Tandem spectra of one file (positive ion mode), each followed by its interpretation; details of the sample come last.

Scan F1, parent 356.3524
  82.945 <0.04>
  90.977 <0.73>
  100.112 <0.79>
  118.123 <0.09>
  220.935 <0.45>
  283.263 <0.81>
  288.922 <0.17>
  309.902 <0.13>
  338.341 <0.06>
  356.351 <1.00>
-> Ion formula C22H46NO2+; adduct and structure open. Estimated probability 0.97. RT = 13.1 min.
Fragment ions: 100.112: C6H14N+; 118.123: C6H16NO+; 283.263: C18H35O2+ (C4H11N lost); 338.341: C22H44NO+ (H2O lost); 356.351: C22H46NO2+ precursor
Chance of each structure for C22H45NO2 [M+H]+: 2-(diethylamino)ethyl hexadecanoate, CCCCCCCCCCCCCCCC(=O)OCCN(CC)CC, p=0.16; 6-aminohexyl hexadecanoate, CCCCCCCCCCCCCCCC(=O)OCCCCCCN, p=0.06; CCCCCCCCCCCCCCCC(=O)OCCNCC(C)C (in silico), p=0.03; none of these, p=0.75

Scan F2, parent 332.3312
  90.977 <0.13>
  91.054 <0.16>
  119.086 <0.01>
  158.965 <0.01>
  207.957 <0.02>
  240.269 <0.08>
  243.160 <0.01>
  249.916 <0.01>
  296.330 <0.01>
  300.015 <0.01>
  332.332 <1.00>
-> Ion C23H42N+, likely [M]+ of C23H42N; structure open. Class: Benzene and substituted derivatives. Estimated probability 0.95. RT = 13.1 min.
Fragment ions: 91.054: C7H7+; 119.086: C9H11+; 240.269: C16H34N+ (C7H8 lost); 332.332: C23H42N+ precursor
Chance of each structure: Benzyl-dimethyl-tetradecylammonium, CCCCCCCCCCCCCC[N+](C)(C)Cc1ccccc1 as [M]+, p=0.30; N-(1-phenylpropan-2-yl)tetradecan-1-amine, CCCCCCCCCCCCCCNC(C)Cc1ccccc1 as [M+H]+, p=0.08; N-benzylhexadecan-1-amine, CCCCCCCCCCCCCCCCNCc1ccccc1 as [M+H]+, p=0.06; none of these, p=0.56

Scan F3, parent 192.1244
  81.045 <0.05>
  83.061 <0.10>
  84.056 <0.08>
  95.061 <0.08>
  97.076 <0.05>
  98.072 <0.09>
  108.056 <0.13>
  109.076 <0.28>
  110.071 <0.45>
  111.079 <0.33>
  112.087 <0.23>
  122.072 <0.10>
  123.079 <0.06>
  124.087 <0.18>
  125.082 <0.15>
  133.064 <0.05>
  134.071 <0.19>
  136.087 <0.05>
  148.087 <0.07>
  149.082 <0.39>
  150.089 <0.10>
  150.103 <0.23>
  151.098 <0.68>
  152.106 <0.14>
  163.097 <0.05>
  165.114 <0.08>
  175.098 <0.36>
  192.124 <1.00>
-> Ion formula C9H14N5+; adduct and structure open. Estimated probability 1.00. RT = 12.9 min.
Fragment ions: 81.045: C4H5N2+; 83.061: C4H7N2+; 84.056: C3H6N3+; 95.061: C5H7N2+ (C4H7N3 lost); 97.076: C5H9N2+ (C4H5N3 lost); 98.072: C4H8N3+ (C5H6N2 lost); 108.056: C5H6N3+ (C4H8N2 lost); 109.076: C6H9N2+ (C3H5N3 lost); 110.071: C5H8N3+ (C4H6N2 lost); 112.087: C5H10N3+ (C4H4N2 lost); 122.072: C6H8N3+ (C3H6N2 lost); 124.087: C6H10N3+ (C3H4N2 lost); 125.082: C5H9N4+ (C4H5N lost); 134.071: C7H8N3+ (C2H6N2 lost); 136.087: C7H10N3+ (C2H4N2 lost); 148.087: C8H10N3+ (CH4N2 lost); 149.082: C7H9N4+ (C2H5N lost); 150.103: C8H12N3+ (CH2N2 lost); 151.098: C7H11N4+ (C2H3N lost); 152.106: C7H12N4+•; 163.097: C8H11N4+ (CH3N lost); 165.114: C8H13N4+ (HCN lost); 175.098: C9H11N4+ (NH3 lost); 192.124: C9H14N5+ precursor

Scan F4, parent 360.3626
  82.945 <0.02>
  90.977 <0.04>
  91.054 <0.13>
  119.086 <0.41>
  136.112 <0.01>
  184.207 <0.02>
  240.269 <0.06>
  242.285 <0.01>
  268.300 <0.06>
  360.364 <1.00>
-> Ion formula C25H46N+; adduct and structure open. Class: Benzene and substituted derivatives. Estimated probability 1.00. RT = 13.1 min.
Fragment ions: 91.054: C7H7+; 119.086: C9H11+; 240.269: C16H34N+; 268.300: C18H38N+ (C7H8 lost); 360.364: C25H46N+ precursor

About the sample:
Source given for the study: environmental samples
Instrument: Q Exactive
Preparation in this study: Water and aerosol filter extracts cleaned up by PPL solid-phase extraction, analysed by non-targeted LC-MS/MS on a Q Exactive.
Material: aerosol filter extract
Dataset: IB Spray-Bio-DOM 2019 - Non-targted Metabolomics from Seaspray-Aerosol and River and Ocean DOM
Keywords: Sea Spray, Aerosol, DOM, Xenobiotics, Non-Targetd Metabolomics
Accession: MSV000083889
